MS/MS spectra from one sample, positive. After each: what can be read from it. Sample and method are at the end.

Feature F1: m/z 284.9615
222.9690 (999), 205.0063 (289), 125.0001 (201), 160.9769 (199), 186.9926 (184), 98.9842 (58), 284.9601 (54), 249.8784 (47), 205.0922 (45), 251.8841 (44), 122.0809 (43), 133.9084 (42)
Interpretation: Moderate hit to Tris(2-chloroethyl) phosphate, O=P(OCCCl)(OCCCl)OCCCl; C6H12Cl3O4P as [M+H]+. The formula is firmer than the structure. Eluted at 2.2 min.

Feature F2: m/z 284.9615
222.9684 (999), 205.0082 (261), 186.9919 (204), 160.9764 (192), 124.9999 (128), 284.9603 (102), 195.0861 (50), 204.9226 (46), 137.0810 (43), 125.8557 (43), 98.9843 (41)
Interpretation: C6H12Cl3O4P, [M+H]+: Tris(2-chloroethyl) phosphate or an isomer (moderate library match). O=P(OCCCl)(OCCCl)OCCCl. Compound class: Organic phosphoric acids and derivatives. Eluted at 2.5 min.

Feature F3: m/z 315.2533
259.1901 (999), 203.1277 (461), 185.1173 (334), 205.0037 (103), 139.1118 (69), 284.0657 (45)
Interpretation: Level 3: C18H34O4 | [M+H]+ | Dibutyl sebacate or isomer | CCCCOC(=O)CCCCCCCCC(=O)OCCCC. Eluted at 23.3 min.
Peak assignments: 259.1901 = C14H27O4+ (loss of C4H8); 203.1277 = C10H19O4+; 185.1173 = C10H17O3+; 139.1118 = C9H15O+

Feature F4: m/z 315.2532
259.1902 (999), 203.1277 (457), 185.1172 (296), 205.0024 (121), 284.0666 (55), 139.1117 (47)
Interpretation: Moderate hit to Dibutyl sebacate, CCCCOC(=O)CCCCCCCCC(=O)OCCCC; C18H34O4 as [M+H]+. The formula is firmer than the structure. Eluted at 23.4 min.
Peak assignments: 259.1902 = C14H27O4+ (loss of C4H8); 203.1277 = C10H19O4+; 185.1172 = C10H17O3+; 139.1117 = C9H15O+

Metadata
Listed for the study as a whole: microalgae, Cladophora, Ascophyllum nodosum, Saccorhiza polyschides
Acquired on: LTQ Orbitrap
Strain: CCAP 849-10
Material: microalgal culture extract
Extract: ethyl acetate
Data set: Exploring the Chemical Space of Seaweeds and Microalgae Using Comparative Metabolomics
Repository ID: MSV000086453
